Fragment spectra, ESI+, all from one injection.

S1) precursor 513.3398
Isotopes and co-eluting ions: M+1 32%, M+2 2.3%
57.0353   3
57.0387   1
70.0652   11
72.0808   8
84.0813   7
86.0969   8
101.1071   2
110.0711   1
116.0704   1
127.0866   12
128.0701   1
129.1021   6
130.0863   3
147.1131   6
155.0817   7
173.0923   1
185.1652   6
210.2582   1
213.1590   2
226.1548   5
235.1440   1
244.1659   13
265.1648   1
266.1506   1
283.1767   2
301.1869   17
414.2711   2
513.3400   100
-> Likely formula C24H44N6O6 ([M+H]+, ion C24H45N6O6+). Class: Polypeptides. Confidence 0.95. Eluted at 4.2 min. CE 30.
Assigned peaks: 513.3400 = C24H45N6O6+ precursor; 414.2711 = C19H36N5O5+ (loss of C5H9NO); 301.1869 = C13H25N4O4+; 283.1767 = C13H23N4O3+; 266.1506 = C13H20N3O3+; 244.1659 = C11H22N3O3+; 235.1440 = C13H19N2O2+; 226.1548 = C11H20N3O2+; 185.1652 = C10H21N2O+; 155.0817 = C7H11N2O2+; 147.1131 = C6H15N2O2+; 130.0863 = C6H12NO2+; 129.1021 = C6H13N2O+; 127.0866 = C6H11N2O+; 116.0704 = C5H10NO2+; 110.0711 = C5H8N3+; 101.1071 = C5H13N2+; 86.0969 = C5H12N+; 84.0813 = C5H10N+; 72.0808 = C4H10N+; 70.0652 = C4H8N+

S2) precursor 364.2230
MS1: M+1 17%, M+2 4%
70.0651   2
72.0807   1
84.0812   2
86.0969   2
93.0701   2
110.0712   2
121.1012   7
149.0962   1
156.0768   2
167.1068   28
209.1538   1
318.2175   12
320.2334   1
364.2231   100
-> Ion formula probably C19H30N3O4+. Confidence 0.72. Eluted at 4.2 min. CE 30.
Assigned peaks: 364.2231 = C19H30N3O4+ precursor; 318.2175 = C18H28N3O2+ (loss of CH2O2); 167.1068 = C10H15O2+; 156.0768 = C6H10N3O2+; 149.0962 = C10H13O+; 121.1012 = C9H13+; 110.0712 = C5H8N3+; 93.0701 = C7H9+; 86.0969 = C5H12N+; 84.0812 = C5H10N+; 72.0807 = C4H10N+; 70.0651 = C4H8N+

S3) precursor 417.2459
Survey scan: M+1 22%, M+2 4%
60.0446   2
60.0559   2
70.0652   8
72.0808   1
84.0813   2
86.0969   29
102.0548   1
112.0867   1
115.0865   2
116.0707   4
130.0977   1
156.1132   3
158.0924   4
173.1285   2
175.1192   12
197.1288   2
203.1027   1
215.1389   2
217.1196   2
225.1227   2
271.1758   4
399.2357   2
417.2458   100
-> Likely formula C17H32N6O6 ([M+H]+, ion C17H33N6O6+). Class: Polypeptides. Confidence 0.99. Eluted at 4.2 min. CE 30.
Assigned peaks: 417.2458 = C17H33N6O6+ precursor; 399.2357 = C17H31N6O5+ (loss of H2O); 271.1758 = C12H23N4O3+; 225.1227 = C11H17N2O3+; 217.1196 = C10H13N6+; 215.1389 = C10H19N2O3+; 197.1288 = C10H17N2O2+; 175.1192 = C6H15N4O2+; 173.1285 = C8H17N2O2+; 158.0924 = C6H12N3O2+; 156.1132 = C7H14N3O+; 116.0707 = C5H10NO2+; 115.0865 = C5H11N2O+; 112.0867 = C5H10N3+; 86.0969 = C5H12N+; 84.0813 = C5H10N+; 72.0808 = C4H10N+; 70.0652 = C4H8N+; 60.0446 = C2H6NO+

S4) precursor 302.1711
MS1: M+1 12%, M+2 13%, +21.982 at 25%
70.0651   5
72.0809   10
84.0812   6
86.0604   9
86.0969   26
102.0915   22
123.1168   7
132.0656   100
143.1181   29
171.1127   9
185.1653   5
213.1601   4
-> Composition C13H24N3O5+; not identified further. Class: Carboxylic acids and derivatives. May be an in-source fragment. Confidence 1.00. Eluted at 4.2 min. CE 30.
Assigned peaks: 185.1653 = C10H21N2O+; 171.1127 = C8H15N2O2+; 143.1181 = C7H15N2O+; 132.0656 = C5H10NO3+; 123.1168 = C9H15+; 102.0915 = C5H12NO+; 86.0969 = C5H12N+; 86.0604 = C4H8NO+; 84.0812 = C5H10N+; 72.0809 = C4H10N+; 70.0651 = C4H8N+

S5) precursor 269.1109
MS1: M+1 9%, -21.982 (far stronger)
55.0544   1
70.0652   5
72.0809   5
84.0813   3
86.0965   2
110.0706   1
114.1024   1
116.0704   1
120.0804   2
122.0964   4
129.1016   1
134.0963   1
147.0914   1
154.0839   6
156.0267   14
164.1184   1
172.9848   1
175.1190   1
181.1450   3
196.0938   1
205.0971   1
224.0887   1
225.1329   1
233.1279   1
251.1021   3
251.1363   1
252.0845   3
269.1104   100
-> Likely formula C10H18N2O5 ([M+Na]+, ion C10H18N2NaO5+). Confidence 0.99. Eluted at 4.2 min. CE 30.
Assigned peaks: 269.1104 = C10H18N2NaO5+ precursor; 252.0845 = C10H15NNaO5+ (loss of NH3); 224.0887 = C9H15NNaO4+ (loss of CH3NO); 196.0938 = C8H15NNaO3+ (loss of C2H3NO2); 156.0267 = C4H7NNaO4+; 154.0839 = C6H13NNaO2+; 147.0914 = C9H11N2+; 134.0963 = C9H12N+; 129.1016 = C6H13N2O+; 122.0964 = C8H12N+; 120.0804 = C8H10N+; 116.0704 = C5H10NO2+; 86.0965 = C5H12N+; 84.0813 = C5H10N+; 72.0809 = C4H10N+; 70.0652 = C4H8N+; 55.0544 = C4H7+

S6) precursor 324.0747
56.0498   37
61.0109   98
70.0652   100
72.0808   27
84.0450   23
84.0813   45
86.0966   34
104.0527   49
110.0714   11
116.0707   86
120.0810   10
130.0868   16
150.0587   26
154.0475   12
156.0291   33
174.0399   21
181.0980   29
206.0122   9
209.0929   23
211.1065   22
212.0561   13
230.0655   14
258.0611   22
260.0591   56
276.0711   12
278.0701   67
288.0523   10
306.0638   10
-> Composition C11H18NO8S+; not identified further. Class: Carboxylic acids and derivatives. Confidence 1.00. Eluted at 4.2 min. CE 30.
Assigned peaks: 306.0638 = C11H16NO7S+ (loss of H2O); 278.0701 = C10H16NO6S+ (loss of CH2O2); 276.0711 = C10H14NO8+ (loss of CH4S); 260.0591 = C10H14NO5S+ (loss of CH2O2 + H2O); 258.0611 = C10H12NO7+ (loss of CH6OS); 230.0655 = C9H12NO6+ (loss of C2H6O2S); 212.0561 = C9H10NO5+; 206.0122 = C6H8NO5S+; 174.0399 = C6H8NO5+; 156.0291 = C6H6NO4+; 150.0587 = C5H12NO2S+; 130.0868 = C6H12NO2+; 120.0810 = C8H10N+; 116.0707 = C5H10NO2+; 104.0527 = C4H10NS+; 86.0966 = C5H12N+; 84.0813 = C5H10N+; 84.0450 = C4H6NO+; 72.0808 = C4H10N+; 70.0652 = C4H8N+; 61.0109 = C2H5S+; 56.0498 = C3H6N+

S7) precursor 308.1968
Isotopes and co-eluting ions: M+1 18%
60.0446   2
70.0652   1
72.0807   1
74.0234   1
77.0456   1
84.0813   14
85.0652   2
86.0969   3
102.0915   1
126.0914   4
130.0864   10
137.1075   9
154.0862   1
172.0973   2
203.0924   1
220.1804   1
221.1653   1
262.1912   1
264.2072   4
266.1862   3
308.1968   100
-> Composition C16H26N3O3+; not identified further. Class: Carboxylic acids and derivatives. Confidence 1.00. Eluted at 4.3 min. CE 30.
Chance of each structure for C16H25N3O3 [M+H]+: CC(=O)NC(CCCCn1c(C)nc2c1CCCC2)C(=O)O (in silico): 0.09; CC(=O)NC(CCCCn1ccnc1C1CCCC1)C(=O)O (in silico): 0.04; none of these: 0.87
Assigned peaks: 308.1968 = C16H26N3O3+ precursor; 266.1862 = C14H24N3O2+ (loss of C2H2O); 264.2072 = C15H26N3O+ (loss of CO2); 262.1912 = C15H24N3O+ (loss of CH2O2); 221.1653 = C13H21N2O+ (loss of C3H5NO2); 220.1804 = C13H22N3+ (loss of C3H4O3); 172.0973 = C8H14NO3+; 154.0862 = C8H12NO2+; 137.1075 = C8H13N2+; 130.0864 = C6H12NO2+; 126.0914 = C7H12NO+; 102.0915 = C5H12NO+; 86.0969 = C5H12N+; 85.0652 = C5H9O+; 84.0813 = C5H10N+; 70.0652 = C4H8N+; 60.0446 = C2H6NO+

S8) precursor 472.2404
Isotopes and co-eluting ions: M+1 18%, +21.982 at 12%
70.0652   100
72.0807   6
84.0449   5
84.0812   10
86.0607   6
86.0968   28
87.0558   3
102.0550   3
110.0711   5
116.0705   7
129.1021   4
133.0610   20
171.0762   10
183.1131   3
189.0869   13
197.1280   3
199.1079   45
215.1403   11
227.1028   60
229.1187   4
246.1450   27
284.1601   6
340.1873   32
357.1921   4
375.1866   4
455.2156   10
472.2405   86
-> Likely formula C20H33N5O8 ([M+H]+, ion C20H34N5O8+). Class: Polypeptides. Confidence 0.97. Eluted at 4.3 min. CE 30.
Chance of each structure for C20H33N5O8 [M+H]+: CCC(C)C(NC(=O)C(CCC(=O)O)NC(=O)C1CCCN1)C(=O)NC(CC(N)=O)C(=O)O (in silico): 0.08; CC(C)CC(NC(=O)C(CCC(=O)O)NC(=O)C1CCCN1)C(=O)NC(CC(N)=O)C(=O)O (in silico): 0.07; none of these: 0.85
Assigned peaks: 472.2405 = C20H34N5O8+ precursor; 375.1866 = C15H27N4O7+ (loss of C5H7NO); 340.1873 = C16H26N3O5+; 284.1601 = C13H22N3O4+; 246.1450 = C10H20N3O4+; 227.1028 = C10H15N2O4+; 199.1079 = C9H15N2O3+; 189.0869 = C7H13N2O4+; 171.0762 = C7H11N2O3+; 133.0610 = C4H9N2O3+; 129.1021 = C6H13N2O+; 116.0705 = C5H10NO2+; 110.0711 = C5H8N3+; 86.0968 = C5H12N+; 86.0607 = C4H8NO+; 84.0812 = C5H10N+; 84.0449 = C4H6NO+; 72.0807 = C4H10N+; 70.0652 = C4H8N+

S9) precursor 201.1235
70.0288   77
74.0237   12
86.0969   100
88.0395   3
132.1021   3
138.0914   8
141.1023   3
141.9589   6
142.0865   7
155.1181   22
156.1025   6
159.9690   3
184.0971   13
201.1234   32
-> Composition C9H17N2O3+; not identified further. Class: Carboxylic acids and derivatives. May be an in-source fragment. Confidence 1.00. Eluted at 4.3 min. CE 30.
Assigned peaks: 201.1234 = C9H17N2O3+ precursor; 184.0971 = C9H14NO3+ (loss of NH3); 156.1025 = C8H14NO2+ (loss of CH3NO); 155.1181 = C8H15N2O+ (loss of CH2O2); 142.0865 = C7H12NO2+ (loss of C2H5NO); 138.0914 = C8H12NO+ (loss of CH5NO2); 86.0969 = C5H12N+; 74.0237 = C2H4NO2+; 70.0288 = C3H4NO+

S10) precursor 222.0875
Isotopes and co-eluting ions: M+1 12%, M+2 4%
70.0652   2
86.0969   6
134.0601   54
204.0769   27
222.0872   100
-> Composition C10H12N3O3+; not identified further. Confidence 0.99. Eluted at 4.3 min. CE 30.
Assigned peaks: 222.0872 = C10H12N3O3+ precursor; 204.0769 = C10H10N3O2+ (loss of H2O); 134.0601 = C8H8NO+ (loss of C2H4N2O2)

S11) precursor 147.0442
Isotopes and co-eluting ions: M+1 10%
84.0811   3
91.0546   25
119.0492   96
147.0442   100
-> Composition C9H7O2+; not identified further. Confidence 0.99. Eluted at 4.3 min. CE 30.
Assigned peaks: 147.0442 = C9H7O2+ precursor; 119.0492 = C8H7O+ (loss of CO); 91.0546 = C7H7+ (loss of C2O2)

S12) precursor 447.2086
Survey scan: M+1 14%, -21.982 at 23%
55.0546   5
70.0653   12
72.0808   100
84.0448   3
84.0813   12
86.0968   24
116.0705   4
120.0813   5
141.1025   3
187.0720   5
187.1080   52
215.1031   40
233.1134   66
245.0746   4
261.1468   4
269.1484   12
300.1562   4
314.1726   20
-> Likely formula C18H30N4O9 ([M+H]+, ion C18H31N4O9+). Class: Polypeptides. Confidence 0.99. Eluted at 4.3 min. CE 30.
Assigned peaks: 314.1726 = C16H26O6+•; 233.1134 = C9H17N2O5+; 215.1031 = C9H15N2O4+; 187.1080 = C8H15N2O3+; 187.0720 = C7H11N2O4+; 120.0813 = C8H10N+; 116.0705 = C5H10NO2+; 86.0968 = C5H12N+; 84.0813 = C5H10N+; 72.0808 = C4H10N+; 70.0653 = C4H8N+; 55.0546 = C4H7+

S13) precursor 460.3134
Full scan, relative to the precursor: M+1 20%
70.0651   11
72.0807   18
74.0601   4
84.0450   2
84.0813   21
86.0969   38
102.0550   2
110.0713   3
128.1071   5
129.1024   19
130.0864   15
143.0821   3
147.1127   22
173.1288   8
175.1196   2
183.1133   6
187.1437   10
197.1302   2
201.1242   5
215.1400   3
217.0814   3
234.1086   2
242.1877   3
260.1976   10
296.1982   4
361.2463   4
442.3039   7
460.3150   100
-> Likely formula C21H41N5O6 ([M+H]+, ion C21H42N5O6+). Class: Polypeptides. Confidence 0.99. Eluted at 4.3 min. CE 30.
Assigned peaks: 460.3150 = C21H42N5O6+ precursor; 442.3039 = C21H40N5O5+ (loss of H2O); 296.1982 = C17H28O4+•; 260.1976 = C12H26N3O3+; 234.1086 = C8H16N3O5+; 217.0814 = C8H13N2O5+; 215.1400 = C10H19N2O3+; 201.1242 = C9H17N2O3+; 187.1437 = C9H19N2O2+; 183.1133 = C9H15N2O2+; 175.1196 = C6H15N4O2+; 173.1288 = C8H17N2O2+; 147.1127 = C6H15N2O2+; 143.0821 = C6H11N2O2+; 130.0864 = C6H12NO2+; 129.1024 = C6H13N2O+; 128.1071 = C7H14NO+; 110.0713 = C5H8N3+; 102.0550 = C4H8NO2+; 86.0969 = C5H12N+; 84.0813 = C5H10N+; 84.0450 = C4H6NO+; 74.0601 = C3H8NO+; 72.0807 = C4H10N+; 70.0651 = C4H8N+

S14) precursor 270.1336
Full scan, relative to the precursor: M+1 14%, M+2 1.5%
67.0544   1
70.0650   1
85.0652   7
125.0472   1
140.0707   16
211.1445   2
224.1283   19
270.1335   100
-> Likely formula C13H19NO5 ([M+H]+, ion C13H20NO5+). Confidence 0.92. Eluted at 4.3 min. CE 30.
Assigned peaks: 270.1335 = C13H20NO5+ precursor; 224.1283 = C12H18NO3+ (loss of CH2O2); 140.0707 = C7H10NO2+; 85.0652 = C5H9O+; 67.0544 = C5H7+

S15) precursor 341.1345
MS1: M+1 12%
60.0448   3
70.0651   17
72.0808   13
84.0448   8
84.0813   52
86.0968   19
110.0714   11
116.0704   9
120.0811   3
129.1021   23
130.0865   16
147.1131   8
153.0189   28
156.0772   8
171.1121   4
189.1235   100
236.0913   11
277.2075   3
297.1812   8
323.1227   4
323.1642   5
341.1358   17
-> Likely formula C15H20N2O7 ([M+H]+, ion C15H21N2O7+). Class: Carboxylic acids and derivatives. Confidence 0.99. Eluted at 4.3 min. CE 30.
Assigned peaks: 341.1358 = C15H21N2O7+ precursor; 236.0913 = C12H14NO4+; 189.1235 = C8H17N2O3+; 153.0189 = C7H5O4+; 147.1131 = C6H15N2O2+; 130.0865 = C6H12NO2+; 129.1021 = C6H13N2O+; 116.0704 = C5H10NO2+; 86.0968 = C5H12N+; 84.0813 = C5H10N+; 84.0448 = C4H6NO+; 72.0808 = C4H10N+; 70.0651 = C4H8N+

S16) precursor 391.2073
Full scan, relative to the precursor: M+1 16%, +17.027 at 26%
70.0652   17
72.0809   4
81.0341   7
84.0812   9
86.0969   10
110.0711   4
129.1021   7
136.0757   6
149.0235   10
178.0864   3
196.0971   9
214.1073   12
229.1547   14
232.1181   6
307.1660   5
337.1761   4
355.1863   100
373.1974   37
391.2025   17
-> Likely formula C17H30N2O8 ([M+H]+, ion C17H31N2O8+). Class: Carboxylic acids and derivatives. Confidence 0.96. Eluted at 4.3 min. CE 30.
Chance of each structure for C17H30N2O8 [M+H]+: CC(C)CC(NC(=O)C1CCCN1CC(=O)C(O)C(O)C(O)CO)C(=O)O (in silico): 0.06; CCC(C)C(NC(=O)C1CCCN1CC(=O)C(O)C(O)C(O)CO)C(=O)O (in silico): 0.05; none of these: 0.89
Assigned peaks: 373.1974 = C17H29N2O7+ (loss of H2O); 355.1863 = C17H27N2O6+ (loss of 2 H2O); 337.1761 = C17H25N2O5+ (loss of 3 H2O); 307.1660 = C16H23N2O4+ (loss of CH8O4); 232.1181 = C10H18NO5+; 229.1547 = C11H21N2O3+; 214.1073 = C10H16NO4+; 196.0971 = C10H14NO3+; 149.0235 = C8H5O3+; 136.0757 = C8H10NO+; 129.1021 = C6H13N2O+; 86.0969 = C5H12N+; 84.0812 = C5H10N+; 81.0341 = C5H5O+; 72.0809 = C4H10N+; 70.0652 = C4H8N+

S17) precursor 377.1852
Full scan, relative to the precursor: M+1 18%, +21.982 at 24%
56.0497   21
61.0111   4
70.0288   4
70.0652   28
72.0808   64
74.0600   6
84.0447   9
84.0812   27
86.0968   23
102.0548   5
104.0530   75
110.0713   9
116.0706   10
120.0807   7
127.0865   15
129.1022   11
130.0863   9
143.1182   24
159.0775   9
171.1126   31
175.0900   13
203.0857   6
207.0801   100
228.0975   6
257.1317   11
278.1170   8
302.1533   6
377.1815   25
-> Likely formula C15H28N4O5S ([M+H]+, ion C15H29N4O5S+). Class: Polypeptides. Confidence 0.96. Eluted at 4.4 min. CE 30.
Chance of each structure for C15H28N4O5S [M+H]+: CSCCC(NC(=O)C(C)NC(=O)C(N)C(C)C)C(=O)NCC(=O)O (in silico): 0.10; none of these: 0.90
Assigned peaks: 377.1815 = C15H29N4O5S+ precursor; 302.1533 = C13H24N3O3S+ (loss of C2H5NO2); 278.1170 = C10H20N3O4S+ (loss of C5H9NO); 257.1317 = C12H21N2O2S+; 228.0975 = C9H14N3O4+; 203.0857 = C8H15N2O2S+; 175.0900 = C7H15N2OS+; 171.1126 = C8H15N2O2+; 159.0775 = C6H11N2O3+; 143.1182 = C7H15N2O+; 130.0863 = C6H12NO2+; 129.1022 = C6H13N2O+; 127.0865 = C6H11N2O+; 120.0807 = C8H10N+; 116.0706 = C5H10NO2+; 110.0713 = C5H8N3+; 104.0530 = C4H10NS+; 102.0548 = C4H8NO2+; 86.0968 = C5H12N+; 84.0812 = C5H10N+; 84.0447 = C4H6NO+; 74.0600 = C3H8NO+; 72.0808 = C4H10N+; 70.0652 = C4H8N+; 70.0288 = C3H4NO+; 61.0111 = C2H5S+; 56.0497 = C3H6N+

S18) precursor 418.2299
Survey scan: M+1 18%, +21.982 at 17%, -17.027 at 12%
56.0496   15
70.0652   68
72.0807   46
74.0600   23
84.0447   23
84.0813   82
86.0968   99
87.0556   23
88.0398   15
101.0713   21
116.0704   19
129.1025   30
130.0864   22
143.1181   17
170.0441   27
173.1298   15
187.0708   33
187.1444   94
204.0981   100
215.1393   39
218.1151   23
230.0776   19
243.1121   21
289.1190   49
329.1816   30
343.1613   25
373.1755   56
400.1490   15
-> Likely formula C17H31N5O7 ([M+H]+, ion C17H32N5O7+). Class: Polypeptides. Confidence 0.91. Eluted at 4.4 min. CE 30.
Chance of each structure for C17H31N5O7 [M+H]+: CC(C)CC(NC(=O)C(N)C(C)O)C(=O)NC(CC(N)=O)C(=O)NC(C)C(=O)O (in silico): 0.10; CCC(C)C(NC(=O)C(N)C(C)O)C(=O)NC(CC(N)=O)C(=O)NC(C)C(=O)O (in silico): 0.04; none of these: 0.86
Assigned peaks: 343.1613 = C14H23N4O6+ (loss of C3H9NO); 329.1816 = C14H25N4O5+ (loss of C3H7NO2); 289.1190 = C15H17N2O4+; 243.1121 = C14H15N2O2+; 230.0776 = C8H12N3O5+; 215.1393 = C10H19N2O3+; 204.0981 = C7H14N3O4+; 187.1444 = C9H19N2O2+; 187.0708 = C7H11N2O4+; 170.0441 = C7H8NO4+; 143.1181 = C7H15N2O+; 130.0864 = C6H12NO2+; 129.1025 = C6H13N2O+; 116.0704 = C5H10NO2+; 101.0713 = C4H9N2O+; 88.0398 = C3H6NO2+; 87.0556 = C3H7N2O+; 86.0968 = C5H12N+; 84.0813 = C5H10N+; 84.0447 = C4H6NO+; 74.0600 = C3H8NO+; 72.0807 = C4H10N+; 70.0652 = C4H8N+; 56.0496 = C3H6N+

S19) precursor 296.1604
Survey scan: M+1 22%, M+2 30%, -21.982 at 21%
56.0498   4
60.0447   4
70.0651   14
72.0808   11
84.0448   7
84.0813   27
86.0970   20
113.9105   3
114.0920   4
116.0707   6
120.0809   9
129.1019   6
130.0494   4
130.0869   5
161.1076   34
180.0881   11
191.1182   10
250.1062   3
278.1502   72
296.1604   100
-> Ion formula probably C14H22N3O4+. Confidence 0.69. Eluted at 4.4 min. CE 30.
Assigned peaks: 296.1604 = C14H22N3O4+ precursor; 278.1502 = C14H20N3O3+ (loss of H2O); 191.1182 = C11H15N2O+; 161.1076 = C10H13N2+; 130.0869 = C6H12NO2+; 130.0494 = C5H8NO3+; 129.1019 = C6H13N2O+; 120.0809 = C8H10N+; 116.0707 = C5H10NO2+; 114.0920 = C6H12NO+; 86.0970 = C5H12N+; 84.0813 = C5H10N+; 84.0448 = C4H6NO+; 72.0808 = C4H10N+; 70.0651 = C4H8N+; 60.0447 = C2H6NO+; 56.0498 = C3H6N+

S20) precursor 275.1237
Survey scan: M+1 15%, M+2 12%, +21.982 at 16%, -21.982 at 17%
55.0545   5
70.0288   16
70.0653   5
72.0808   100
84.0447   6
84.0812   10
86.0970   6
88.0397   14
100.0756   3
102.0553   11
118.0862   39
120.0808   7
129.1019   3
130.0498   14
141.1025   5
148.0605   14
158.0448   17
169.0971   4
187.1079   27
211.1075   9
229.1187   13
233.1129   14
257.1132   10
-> Likely formula C11H18N2O6 ([M+H]+, ion C11H19N2O6+). Class: Carboxylic acids and derivatives. Confidence 0.96. Eluted at 4.4 min. CE 30.
Assigned peaks: 257.1132 = C11H17N2O5+ (loss of H2O); 233.1129 = C9H17N2O5+ (loss of C2H2O); 229.1187 = C10H17N2O4+ (loss of CH2O2); 211.1075 = C10H15N2O3+ (loss of CH2O2 + H2O); 187.1079 = C8H15N2O3+ (loss of C3H4O3); 169.0971 = C8H13N2O2+; 158.0448 = C6H8NO4+; 148.0605 = C5H10NO4+; 141.1025 = C7H13N2O+; 130.0498 = C5H8NO3+; 120.0808 = C8H10N+; 118.0862 = C5H12NO2+; 102.0553 = C4H8NO2+; 88.0397 = C3H6NO2+; 86.0970 = C5H12N+; 84.0812 = C5H10N+; 84.0447 = C4H6NO+; 72.0808 = C4H10N+; 70.0653 = C4H8N+; 70.0288 = C3H4NO+; 55.0545 = C4H7+

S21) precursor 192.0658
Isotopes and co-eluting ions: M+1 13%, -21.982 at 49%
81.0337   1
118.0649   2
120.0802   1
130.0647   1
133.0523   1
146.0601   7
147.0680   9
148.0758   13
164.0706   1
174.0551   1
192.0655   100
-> Composition C10H10NO3+; not identified further. Confidence 1.00. Eluted at 4.4 min. CE 30.
Assigned peaks: 192.0655 = C10H10NO3+ precursor; 174.0551 = C10H8NO2+ (loss of H2O); 164.0706 = C9H10NO2+ (loss of CO); 148.0758 = C9H10NO+ (loss of CO2); 147.0680 = C9H9NO+•; 146.0601 = C9H8NO+ (loss of CH2O2); 130.0647 = C9H8N+ (loss of CH2O3); 120.0802 = C8H10N+ (loss of C2O3); 118.0649 = C8H8N+ (loss of C2H2O3); 81.0337 = C5H5O+

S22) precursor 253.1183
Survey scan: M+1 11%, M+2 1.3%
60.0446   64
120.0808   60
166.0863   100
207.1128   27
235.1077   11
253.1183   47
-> [M+H]+ of C12H16N2O4. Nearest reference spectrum Ser-phe, NC(CO)C(=O)NC(Cc1ccccc1)C(=O)O; the fit is partial, so an isomer is as likely. Belongs to Carboxylic acids and derivatives. Eluted at 4.4 min. CE 30.
Assigned peaks: 253.1183 = C12H17N2O4+ precursor; 235.1077 = C12H15N2O3+ (loss of H2O); 207.1128 = C11H15N2O2+ (loss of CH2O2); 166.0863 = C9H12NO2+ (loss of C3H5NO2); 120.0808 = C8H10N+; 60.0446 = C2H6NO+

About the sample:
MS platform: Thermo Q Exactive Orbitrap
Run type: pooled QC
This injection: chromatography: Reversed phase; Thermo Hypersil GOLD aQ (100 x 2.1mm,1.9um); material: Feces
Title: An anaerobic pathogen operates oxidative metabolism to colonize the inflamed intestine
